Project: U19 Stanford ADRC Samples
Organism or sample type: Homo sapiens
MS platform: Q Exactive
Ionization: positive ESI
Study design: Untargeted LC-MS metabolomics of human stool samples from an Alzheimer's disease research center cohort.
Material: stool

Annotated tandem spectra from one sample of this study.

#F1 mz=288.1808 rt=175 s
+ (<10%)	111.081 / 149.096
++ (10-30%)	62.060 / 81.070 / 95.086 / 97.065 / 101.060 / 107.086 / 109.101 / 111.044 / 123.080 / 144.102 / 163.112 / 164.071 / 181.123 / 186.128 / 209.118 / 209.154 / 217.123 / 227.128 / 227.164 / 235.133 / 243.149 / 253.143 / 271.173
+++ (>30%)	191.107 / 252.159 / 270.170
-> Composition C14H26NO5+; not identified further.
Possible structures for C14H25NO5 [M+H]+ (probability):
- O=C(O)CCCCCCCC(=O)CCC(=O)NCCO, p=0.10
- something else, p=0.90
Peak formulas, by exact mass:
- 62.060 C2H8NO+
- 81.070 C6H9+
- 95.086 C7H11+
- 97.065 C6H9O+
- 101.060 C5H9O2+
- 107.086 C8H11+
- 109.101 C8H13+
- 111.044 C6H7O2+
- 111.081 C7H11O+
- 123.080 C8H11O+
- 144.102 C7H14NO2+
- 149.096 C10H13O+
- 163.112 C11H15O+
- 181.123 C11H17O2+
- 186.128 C13H16N+
- 191.107 C12H15O2+ (loss of C2H11NO3)
- 209.118 C12H17O3+ (loss of C2H9NO2)
- 209.154 C13H21O2+ (loss of CH5NO3)
- 217.123 C14H17O2+ (loss of H9NO3)
- 227.128 C12H19O4+ (loss of C2H7NO)
- 227.164 C13H23O3+ (loss of CH3NO2)
- 235.133 C14H19O3+ (loss of 2 H2O + NH3)
- 252.159 C14H22NO3+ (loss of 2 H2O)
- 253.143 C14H21O4+ (loss of H2O + NH3)
- 270.170 C14H24NO4+ (loss of H2O)

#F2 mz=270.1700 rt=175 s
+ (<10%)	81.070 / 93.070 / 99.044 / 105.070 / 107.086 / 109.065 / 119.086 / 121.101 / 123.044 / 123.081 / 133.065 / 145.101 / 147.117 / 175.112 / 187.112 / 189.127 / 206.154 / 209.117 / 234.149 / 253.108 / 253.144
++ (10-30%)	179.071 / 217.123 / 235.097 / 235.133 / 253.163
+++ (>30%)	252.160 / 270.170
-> Tentative composition C14H24NO4+. Possibly an in-source product of F1.
Peak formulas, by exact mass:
- 81.070 C6H9+
- 93.070 C7H9+
- 99.044 C5H7O2+
- 105.070 C8H9+
- 107.086 C8H11+
- 109.065 C7H9O+
- 119.086 C9H11+
- 121.101 C9H13+
- 123.044 C7H7O2+
- 123.081 C8H11O+
- 133.065 C9H9O+
- 145.101 C11H13+
- 147.117 C11H15+
- 175.112 C12H15O+ (loss of C2H9NO3)
- 187.112 C13H15O+ (loss of CH9NO3)
- 189.127 C13H17O+ (loss of CH7NO3)
- 206.154 C13H20NO+ (loss of CH2O2 + H2O)
- 209.117 C12H17O3+ (loss of C2H7NO)
- 217.123 C14H17O2+ (loss of 2 H2O + NH3)
- 234.149 C14H20NO2+ (loss of 2 H2O)
- 235.133 C14H19O3+ (loss of H2O + NH3)
- 252.160 C14H22NO3+ (loss of H2O)
- 253.144 C14H21O4+ (loss of NH3)
- 270.170 C14H24NO4+ (precursor)

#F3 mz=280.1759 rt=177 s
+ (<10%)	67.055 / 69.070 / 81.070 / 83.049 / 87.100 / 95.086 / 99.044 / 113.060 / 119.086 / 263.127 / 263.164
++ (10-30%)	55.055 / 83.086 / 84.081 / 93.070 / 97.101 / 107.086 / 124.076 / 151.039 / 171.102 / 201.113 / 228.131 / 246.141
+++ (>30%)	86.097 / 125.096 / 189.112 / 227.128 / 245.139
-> Composition C12H26NO6+; not identified further.
Peak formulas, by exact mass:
- 55.055 C4H7+
- 67.055 C5H7+
- 69.070 C5H9+
- 81.070 C6H9+
- 83.049 C5H7O+
- 83.086 C6H11+
- 93.070 C7H9+
- 95.086 C7H11+
- 97.101 C7H13+
- 99.044 C5H7O2+
- 107.086 C8H11+
- 113.060 C6H9O2+
- 119.086 C9H11+
- 125.096 C8H13O+
- 151.039 C8H7O3+
- 171.102 C9H15O3+
- 189.112 C9H17O4+ (loss of C3H9NO2)
- 201.113 C10H17O4+ (loss of C2H9NO2)
- 227.128 C12H19O4+ (loss of 2 H2O + NH3)
- 245.139 C12H21O5+ (loss of H2O + NH3)

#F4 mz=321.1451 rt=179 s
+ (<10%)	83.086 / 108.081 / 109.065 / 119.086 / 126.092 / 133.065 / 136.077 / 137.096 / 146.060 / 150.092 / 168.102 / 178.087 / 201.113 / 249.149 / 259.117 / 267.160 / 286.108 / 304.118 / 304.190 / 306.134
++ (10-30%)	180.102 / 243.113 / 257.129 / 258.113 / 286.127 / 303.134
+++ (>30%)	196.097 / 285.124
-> Tentative composition C16H21N2O5+.
Peak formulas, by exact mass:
- 83.086 C6H11+
- 108.081 C7H10N+
- 119.086 C9H11+
- 126.092 C7H12NO+
- 133.065 C9H9O+
- 146.060 C9H8NO+
- 168.102 C9H14NO2+
- 180.102 C10H14NO2+
- 196.097 C10H14NO3+
- 201.113 C10H17O4+
- 243.113 C14H15N2O2+ (loss of C2H6O3)
- 249.149 C15H21O3+ (loss of CN2O2)
- 257.129 C15H17N2O2+ (loss of CH2O2 + H2O)
- 258.113 C15H16NO3+ (loss of CH5NO2)
- 285.124 C16H17N2O3+ (loss of 2 H2O)
- 303.134 C16H19N2O4+ (loss of H2O)
- 304.118 C16H18NO5+ (loss of NH3)

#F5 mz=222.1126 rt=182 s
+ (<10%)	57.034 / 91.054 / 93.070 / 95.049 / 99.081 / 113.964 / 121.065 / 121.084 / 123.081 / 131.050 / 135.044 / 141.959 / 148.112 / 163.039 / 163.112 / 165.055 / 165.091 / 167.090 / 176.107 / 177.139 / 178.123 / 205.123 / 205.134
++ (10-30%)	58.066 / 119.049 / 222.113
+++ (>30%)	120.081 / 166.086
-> C12H15NO3, [M+H]+: c1cccc(CC(NC(=O)CC)C(=O)O)c1 or an isomer (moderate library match).
Peak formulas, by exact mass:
- 57.034 C3H5O+
- 58.066 C3H8N+
- 91.054 C7H7+
- 120.081 C8H10N+
- 131.050 C9H7O+ (loss of C3H9NO2)
- 148.112 C10H14N+ (loss of C2H2O3)
- 166.086 C9H12NO2+ (loss of C3H4O)
- 176.107 C11H14NO+ (loss of CH2O2)
- 222.113 C12H16NO3+ (precursor)

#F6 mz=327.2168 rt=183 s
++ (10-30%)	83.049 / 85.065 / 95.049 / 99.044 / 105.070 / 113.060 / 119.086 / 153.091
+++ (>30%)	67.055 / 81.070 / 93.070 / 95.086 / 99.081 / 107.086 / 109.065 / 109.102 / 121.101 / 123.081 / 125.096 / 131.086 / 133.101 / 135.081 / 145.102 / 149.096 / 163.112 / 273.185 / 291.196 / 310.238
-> Composition C18H31O5+; not identified further.
Peak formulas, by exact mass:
- 67.055 C5H7+
- 81.070 C6H9+
- 83.049 C5H7O+
- 85.065 C5H9O+
- 93.070 C7H9+
- 95.049 C6H7O+
- 95.086 C7H11+
- 99.044 C5H7O2+
- 99.081 C6H11O+
- 105.070 C8H9+
- 107.086 C8H11+
- 109.065 C7H9O+
- 109.102 C8H13+
- 113.060 C6H9O2+
- 119.086 C9H11+
- 121.101 C9H13+
- 123.081 C8H11O+
- 125.096 C8H13O+
- 131.086 C10H11+
- 133.101 C10H13+
- 135.081 C9H11O+
- 145.102 C11H13+
- 149.096 C10H13O+
- 153.091 C9H13O2+
- 163.112 C11H15O+
- 273.185 C18H25O2+ (loss of 3 H2O)
- 291.196 C18H27O3+ (loss of 2 H2O)

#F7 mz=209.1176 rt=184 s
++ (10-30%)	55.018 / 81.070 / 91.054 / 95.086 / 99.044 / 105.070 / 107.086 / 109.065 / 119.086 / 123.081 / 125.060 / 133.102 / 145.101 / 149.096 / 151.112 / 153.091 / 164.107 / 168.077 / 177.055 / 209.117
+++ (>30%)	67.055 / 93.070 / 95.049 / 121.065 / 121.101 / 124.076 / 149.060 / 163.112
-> Composition C12H17O3+; not identified further.
Peak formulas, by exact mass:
- 55.018 C3H3O+
- 67.055 C5H7+
- 81.070 C6H9+
- 91.054 C7H7+
- 93.070 C7H9+
- 95.049 C6H7O+
- 95.086 C7H11+
- 99.044 C5H7O2+
- 105.070 C8H9+
- 107.086 C8H11+
- 109.065 C7H9O+
- 119.086 C9H11+ (loss of C3H6O3)
- 121.065 C8H9O+ (loss of C4H8O2)
- 121.101 C9H13+ (loss of C3H4O3)
- 123.081 C8H11O+ (loss of C4H6O2)
- 125.060 C7H9O2+ (loss of C5H8O)
- 133.102 C10H13+ (loss of C2H4O3)
- 145.101 C11H13+ (loss of CH2O2 + H2O)
- 149.060 C9H9O2+ (loss of C3H8O)
- 149.096 C10H13O+ (loss of C2H4O2)
- 151.112 C10H15O+ (loss of C2H2O2)
- 153.091 C9H13O2+ (loss of C3H4O)
- 163.112 C11H15O+ (loss of CH2O2)
- 209.117 C12H17O3+ (precursor)

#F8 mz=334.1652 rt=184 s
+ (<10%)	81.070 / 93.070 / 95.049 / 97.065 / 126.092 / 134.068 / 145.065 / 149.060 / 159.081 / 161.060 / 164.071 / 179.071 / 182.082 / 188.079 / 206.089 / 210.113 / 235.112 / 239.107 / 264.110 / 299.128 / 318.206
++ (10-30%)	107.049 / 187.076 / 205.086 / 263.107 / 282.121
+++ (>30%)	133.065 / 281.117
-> C18H24NO5+; most likely C18H20O5 as [M+NH4]+. No structure assigned.
Peak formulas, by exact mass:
- 107.049 C7H7O+
- 133.065 C9H9O+
- 145.065 C10H9O+
- 161.060 C10H9O2+
- 187.076 C12H11O2+
- 205.086 C12H13O3+
- 210.113 C11H16NO3+
- 263.107 C18H15O2+ (loss of H9NO3)
- 281.117 C18H17O3+ (loss of 2 H2O + NH3)

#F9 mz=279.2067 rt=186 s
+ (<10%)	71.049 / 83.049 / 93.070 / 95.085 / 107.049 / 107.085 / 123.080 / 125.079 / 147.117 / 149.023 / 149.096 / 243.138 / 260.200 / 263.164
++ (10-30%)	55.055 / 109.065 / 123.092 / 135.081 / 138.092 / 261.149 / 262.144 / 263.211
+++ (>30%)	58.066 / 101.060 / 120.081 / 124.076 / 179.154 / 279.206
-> Tentative composition C16H27N2O2+.
Peak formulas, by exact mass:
- 55.055 C4H7+
- 58.066 C3H8N+
- 71.049 C4H7O+
- 83.049 C5H7O+
- 93.070 C7H9+
- 95.085 C7H11+
- 101.060 C5H9O2+
- 107.049 C7H7O+
- 107.085 C8H11+
- 109.065 C7H9O+
- 120.081 C8H10N+
- 123.080 C8H11O+
- 123.092 C7H11N2+
- 124.076 C7H10NO+
- 135.081 C9H11O+
- 138.092 C8H12NO+
- 147.117 C11H15+
- 149.096 C10H13O+
- 179.154 C11H19N2+
- 279.206 C16H27N2O2+ (precursor)

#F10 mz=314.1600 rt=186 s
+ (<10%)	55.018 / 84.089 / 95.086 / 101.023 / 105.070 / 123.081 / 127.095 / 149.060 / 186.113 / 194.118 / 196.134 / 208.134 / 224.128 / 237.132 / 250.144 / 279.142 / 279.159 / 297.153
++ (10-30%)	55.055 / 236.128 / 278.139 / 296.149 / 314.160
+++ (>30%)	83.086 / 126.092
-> Composition C15H24NO6+; not identified further. Class: Carboxylic acids and derivatives.
Peak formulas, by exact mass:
- 55.055 C4H7+
- 83.086 C6H11+
- 126.092 C7H12NO+
- 196.134 C11H18NO2+
- 236.128 C13H18NO3+ (loss of C2H6O3)
- 250.144 C14H20NO3+ (loss of CH2O2 + H2O)
- 278.139 C15H20NO4+ (loss of 2 H2O)
- 296.149 C15H22NO5+ (loss of H2O)
- 314.160 C15H24NO6+ (precursor)

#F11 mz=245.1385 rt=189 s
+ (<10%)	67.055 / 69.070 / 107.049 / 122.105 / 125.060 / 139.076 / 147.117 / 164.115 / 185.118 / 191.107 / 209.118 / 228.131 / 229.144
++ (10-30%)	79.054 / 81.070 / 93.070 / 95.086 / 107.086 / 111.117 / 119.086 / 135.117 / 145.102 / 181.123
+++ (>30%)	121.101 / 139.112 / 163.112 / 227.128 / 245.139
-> Composition C12H21O5+; not identified further.
Peak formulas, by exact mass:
- 67.055 C5H7+
- 69.070 C5H9+
- 79.054 C6H7+
- 81.070 C6H9+
- 93.070 C7H9+
- 95.086 C7H11+
- 107.049 C7H7O+
- 107.086 C8H11+
- 111.117 C8H15+
- 119.086 C9H11+
- 121.101 C9H13+
- 125.060 C7H9O2+
- 135.117 C10H15+
- 139.076 C8H11O2+
- 139.112 C9H15O+
- 145.102 C11H13+
- 147.117 C11H15+ (loss of CH6O5)
- 163.112 C11H15O+ (loss of CH6O4)
- 181.123 C11H17O2+ (loss of CH2O2 + H2O)
- 185.118 C10H17O3+ (loss of C2H4O2)
- 191.107 C12H15O2+ (loss of 3 H2O)
- 209.118 C12H17O3+ (loss of 2 H2O)
- 227.128 C12H19O4+ (loss of H2O)
- 245.139 C12H21O5+ (precursor)

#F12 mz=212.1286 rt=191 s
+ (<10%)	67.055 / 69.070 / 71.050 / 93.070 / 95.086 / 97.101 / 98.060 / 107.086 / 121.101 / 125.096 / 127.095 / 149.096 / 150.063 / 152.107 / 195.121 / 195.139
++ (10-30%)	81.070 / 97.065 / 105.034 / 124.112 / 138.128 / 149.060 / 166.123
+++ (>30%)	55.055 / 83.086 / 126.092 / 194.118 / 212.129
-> Composition C11H18NO3+; not identified further.
Peak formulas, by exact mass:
- 55.055 C4H7+
- 67.055 C5H7+
- 69.070 C5H9+
- 71.050 C4H7O+
- 81.070 C6H9+
- 83.086 C6H11+
- 93.070 C7H9+
- 95.086 C7H11+
- 97.065 C6H9O+
- 97.101 C7H13+
- 98.060 C5H8NO+
- 105.034 C7H5O+
- 107.086 C8H11+
- 121.101 C9H13+ (loss of C2H5NO3)
- 124.112 C8H14N+ (loss of C3H4O3)
- 125.096 C8H13O+ (loss of C3H5NO2)
- 126.092 C7H12NO+ (loss of C4H6O2)
- 138.128 C9H16N+ (loss of C2H2O3)
- 149.060 C9H9O2+ (loss of C2H9NO)
- 149.096 C10H13O+ (loss of CH5NO2)
- 152.107 C9H14NO+ (loss of C2H4O2)
- 166.123 C10H16NO+ (loss of CH2O2)
- 194.118 C11H16NO2+ (loss of H2O)
- 212.129 C11H18NO3+ (precursor)

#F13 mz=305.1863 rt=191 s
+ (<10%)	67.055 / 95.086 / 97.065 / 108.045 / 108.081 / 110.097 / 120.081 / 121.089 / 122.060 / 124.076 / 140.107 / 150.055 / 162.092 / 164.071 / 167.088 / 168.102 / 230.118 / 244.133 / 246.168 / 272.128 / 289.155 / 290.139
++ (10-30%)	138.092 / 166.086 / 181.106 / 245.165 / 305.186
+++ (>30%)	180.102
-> Composition C17H25N2O3+; not identified further.
Peak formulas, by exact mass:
- 95.086 C7H11+
- 108.081 C7H10N+
- 124.076 C7H10NO+
- 138.092 C8H12NO+
- 150.055 C8H8NO2+
- 166.086 C9H12NO2+
- 168.102 C9H14NO2+
- 180.102 C10H14NO2+
- 245.165 C15H21N2O+ (loss of C2H4O2)
- 289.155 C16H21N2O3+ (loss of CH4)
- 305.186 C17H25N2O3+ (precursor)

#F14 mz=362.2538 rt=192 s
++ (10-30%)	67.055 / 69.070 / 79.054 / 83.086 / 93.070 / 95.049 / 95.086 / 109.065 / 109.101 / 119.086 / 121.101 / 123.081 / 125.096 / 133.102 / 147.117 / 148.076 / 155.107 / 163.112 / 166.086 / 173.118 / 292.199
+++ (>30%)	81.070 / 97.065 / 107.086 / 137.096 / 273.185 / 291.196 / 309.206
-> Composition C18H36NO6+; not identified further.
Peak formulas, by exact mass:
- 67.055 C5H7+
- 69.070 C5H9+
- 79.054 C6H7+
- 81.070 C6H9+
- 83.086 C6H11+
- 93.070 C7H9+
- 95.049 C6H7O+
- 95.086 C7H11+
- 97.065 C6H9O+
- 107.086 C8H11+
- 109.065 C7H9O+
- 109.101 C8H13+
- 119.086 C9H11+
- 121.101 C9H13+
- 123.081 C8H11O+
- 125.096 C8H13O+
- 133.102 C10H13+
- 137.096 C9H13O+
- 147.117 C11H15+
- 155.107 C9H15O2+
- 163.112 C11H15O+
- 166.086 C9H12NO2+
- 173.118 C9H17O3+
- 273.185 C18H25O2+ (loss of H11NO4)
- 291.196 C18H27O3+ (loss of H9NO3)
- 309.206 C18H29O4+ (loss of 2 H2O + NH3)

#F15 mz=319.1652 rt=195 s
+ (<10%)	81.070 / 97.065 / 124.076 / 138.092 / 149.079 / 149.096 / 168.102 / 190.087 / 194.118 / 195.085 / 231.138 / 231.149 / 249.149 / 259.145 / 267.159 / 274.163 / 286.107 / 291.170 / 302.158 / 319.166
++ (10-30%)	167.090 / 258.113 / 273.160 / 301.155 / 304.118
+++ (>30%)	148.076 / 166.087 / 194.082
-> C17H23N2O4+; most likely C17H22N2O4 as [M+H]+. No structure assigned.
Peak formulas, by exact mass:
- 81.070 C6H9+
- 124.076 C7H10NO+
- 148.076 C9H10NO+
- 149.096 C10H13O+
- 166.087 C9H12NO2+
- 190.087 C11H12NO2+
- 194.082 C10H12NO3+
- 194.118 C11H16NO2+
- 231.138 C15H19O2+ (loss of C2H4N2O2)
- 231.149 C14H19N2O+ (loss of C3H4O3)
- 249.149 C15H21O3+ (loss of C2H2N2O)
- 258.113 C15H16NO3+ (loss of C2H7NO)
- 273.160 C16H21N2O2+ (loss of CH2O2)
- 301.155 C17H21N2O3+ (loss of H2O)
- 319.166 C17H23N2O4+ (precursor)

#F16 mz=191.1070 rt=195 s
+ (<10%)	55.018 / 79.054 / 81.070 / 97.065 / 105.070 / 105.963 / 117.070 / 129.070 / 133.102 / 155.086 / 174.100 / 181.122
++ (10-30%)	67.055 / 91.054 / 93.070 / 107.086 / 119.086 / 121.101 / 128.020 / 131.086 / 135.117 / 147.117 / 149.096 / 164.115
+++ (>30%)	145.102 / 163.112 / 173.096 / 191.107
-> Composition C12H15O2+; not identified further.
Possible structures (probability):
- CCC=Cc1oc(O)c2c1CCC=C2 as [M+H]+, p=0.09
- O=C1CC2CCC(=O)C2CC=CCCO1 as [M+H-H2O]+, p=0.05
- O=C(O)CCCCCCC1=CC=CC1=O as [M+H-H2O]+ (in silico), p=0.04
- something else, p=0.82
Peak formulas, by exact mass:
- 55.018 C3H3O+
- 67.055 C5H7+
- 79.054 C6H7+
- 81.070 C6H9+
- 91.054 C7H7+
- 93.070 C7H9+ (loss of C5H6O2)
- 97.065 C6H9O+ (loss of C6H6O)
- 105.070 C8H9+ (loss of C4H6O2)
- 107.086 C8H11+ (loss of C4H4O2)
- 117.070 C9H9+ (loss of C3H6O2)
- 119.086 C9H11+ (loss of C3H4O2)
- 121.101 C9H13+ (loss of C3H2O2)
- 129.070 C10H9+ (loss of C2H6O2)
- 131.086 C10H11+ (loss of C2H4O2)
- 133.102 C10H13+ (loss of C2H2O2)
- 135.117 C10H15+ (loss of C2O2)
- 145.102 C11H13+ (loss of CH2O2)
- 147.117 C11H15+ (loss of CO2)
- 149.096 C10H13O+ (loss of C2H2O)
- 155.086 C12H11+ (loss of 2 H2O)
- 163.112 C11H15O+ (loss of CO)
- 173.096 C12H13O+ (loss of H2O)
- 191.107 C12H15O2+ (precursor)

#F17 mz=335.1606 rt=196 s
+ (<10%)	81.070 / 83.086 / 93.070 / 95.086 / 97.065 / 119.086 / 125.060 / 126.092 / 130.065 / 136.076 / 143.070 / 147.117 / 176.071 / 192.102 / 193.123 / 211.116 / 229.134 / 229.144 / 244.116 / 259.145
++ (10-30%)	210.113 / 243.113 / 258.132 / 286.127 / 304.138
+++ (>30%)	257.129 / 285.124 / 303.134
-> C17H23N2O5+; most likely C17H22N2O5 as [M+H]+. No structure assigned.
Peak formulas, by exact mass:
- 126.092 C7H12NO+
- 143.070 C7H11O3+
- 210.113 C11H16NO3+
- 229.134 C14H17N2O+
- 243.113 C14H15N2O2+ (loss of C3H8O3)
- 257.129 C15H17N2O2+ (loss of C2H6O3)
- 259.145 C15H19N2O2+ (loss of C2H4O3)
- 285.124 C16H17N2O3+ (loss of CH6O2)
- 303.134 C16H19N2O4+ (loss of CH4O)

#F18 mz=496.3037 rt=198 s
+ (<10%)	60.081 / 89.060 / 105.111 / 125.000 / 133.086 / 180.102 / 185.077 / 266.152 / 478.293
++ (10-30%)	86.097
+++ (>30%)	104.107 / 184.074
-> Lipid PC 15:0 (C23H46NO8P, [M+H]+); chains and positions are not fixed.
Peak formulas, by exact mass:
- 86.097 C5H12N+
- 104.107 C5H14NO+
- 125.000 C2H6O4P+
- 184.074 C5H15NO4P+
- 266.152 C11H25NO4P+

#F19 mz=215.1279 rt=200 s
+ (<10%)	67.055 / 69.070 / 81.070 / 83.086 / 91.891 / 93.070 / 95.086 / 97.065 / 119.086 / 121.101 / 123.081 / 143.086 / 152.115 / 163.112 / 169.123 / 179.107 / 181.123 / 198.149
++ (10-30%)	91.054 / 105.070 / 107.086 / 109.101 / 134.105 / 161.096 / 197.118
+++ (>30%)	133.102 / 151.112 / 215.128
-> Level 3: related to the [M+H]+ ion of Dodecanedioic acid, O=C(O)CCCCCCCCCCC(=O)O, with -CH4 (-16.0313 Da). So [M+H]+ of C11H18O4. The formula is firmer than the structure.
Peak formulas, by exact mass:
- 67.055 C5H7+
- 69.070 C5H9+
- 81.070 C6H9+
- 83.086 C6H11+
- 91.054 C7H7+
- 93.070 C7H9+
- 95.086 C7H11+
- 97.065 C6H9O+
- 105.070 C8H9+
- 107.086 C8H11+
- 109.101 C8H13+
- 119.086 C9H11+ (loss of C2H8O4)
- 121.101 C9H13+ (loss of C2H6O4)
- 133.102 C10H13+ (loss of CH6O4)
- 143.086 C11H11+ (loss of H8O4)
- 151.112 C10H15O+ (loss of CH2O2 + H2O)
- 161.096 C11H13O+ (loss of 3 H2O)
- 169.123 C10H17O2+ (loss of CH2O2)
- 179.107 C11H15O2+ (loss of 2 H2O)
- 197.118 C11H17O3+ (loss of H2O)
- 215.128 C11H19O4+ (precursor)

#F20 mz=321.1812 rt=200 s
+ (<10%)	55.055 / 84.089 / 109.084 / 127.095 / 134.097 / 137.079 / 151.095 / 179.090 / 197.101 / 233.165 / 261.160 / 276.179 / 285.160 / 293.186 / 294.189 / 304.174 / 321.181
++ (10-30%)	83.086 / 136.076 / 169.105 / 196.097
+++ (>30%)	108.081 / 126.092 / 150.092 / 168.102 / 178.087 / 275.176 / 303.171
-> Composition C17H25N2O4+; not identified further.
Peak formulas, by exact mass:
- 55.055 C4H7+
- 83.086 C6H11+
- 108.081 C7H10N+
- 126.092 C7H12NO+
- 134.097 C9H12N+
- 136.076 C8H10NO+
- 150.092 C9H12NO+
- 168.102 C9H14NO2+
- 178.087 C10H12NO2+
- 196.097 C10H14NO3+
- 233.165 C14H21N2O+ (loss of C3H4O3)
- 275.176 C16H23N2O2+ (loss of CH2O2)
- 293.186 C16H25N2O3+ (loss of CO)
- 303.171 C17H23N2O3+ (loss of H2O)
- 321.181 C17H25N2O4+ (precursor)

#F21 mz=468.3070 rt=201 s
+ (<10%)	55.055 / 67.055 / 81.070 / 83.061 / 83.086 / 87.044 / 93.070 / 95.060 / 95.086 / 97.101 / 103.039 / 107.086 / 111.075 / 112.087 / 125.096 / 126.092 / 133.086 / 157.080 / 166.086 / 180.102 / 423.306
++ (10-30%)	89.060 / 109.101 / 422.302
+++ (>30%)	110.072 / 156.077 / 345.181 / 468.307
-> C24H42N3O6+; most likely C24H41N3O6 as [M+H]+. No structure assigned.
Peak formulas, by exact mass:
- 55.055 C4H7+
- 67.055 C5H7+
- 81.070 C6H9+
- 83.061 C4H7N2+
- 83.086 C6H11+
- 87.044 C4H7O2+
- 93.070 C7H9+
- 95.060 C5H7N2+
- 95.086 C7H11+
- 97.101 C7H13+
- 103.039 C4H7O3+
- 107.086 C8H11+
- 109.101 C8H13+
- 110.072 C5H8N3+
- 112.087 C5H10N3+
- 125.096 C8H13O+
- 126.092 C7H12NO+
- 156.077 C6H10N3O2+
- 166.086 C9H12NO2+
- 180.102 C10H14NO2+
- 422.302 C23H40N3O4+ (loss of CH2O2)
- 468.307 C24H42N3O6+ (precursor)

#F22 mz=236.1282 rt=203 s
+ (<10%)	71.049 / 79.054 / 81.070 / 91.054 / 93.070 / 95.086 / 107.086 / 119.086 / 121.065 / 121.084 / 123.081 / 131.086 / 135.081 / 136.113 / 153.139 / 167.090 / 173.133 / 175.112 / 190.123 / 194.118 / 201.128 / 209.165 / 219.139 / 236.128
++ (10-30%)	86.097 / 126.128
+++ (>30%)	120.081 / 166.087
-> Tentative: Phe-C4:0 (C13H17NO3, [M+H]+), CCCC(=O)NC(Cc1ccccc1)C(=O)O, or a close isomer.
Peak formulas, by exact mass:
- 71.049 C4H7O+
- 79.054 C6H7+
- 81.070 C6H9+
- 91.054 C7H7+
- 93.070 C7H9+
- 95.086 C7H11+
- 107.086 C8H11+
- 119.086 C9H11+
- 120.081 C8H10N+
- 121.065 C8H9O+
- 123.081 C8H11O+
- 131.086 C10H11+
- 135.081 C9H11O+
- 166.087 C9H12NO2+ (loss of C4H6O)
- 190.123 C12H16NO+ (loss of CH2O2)
- 236.128 C13H18NO3+ (precursor)
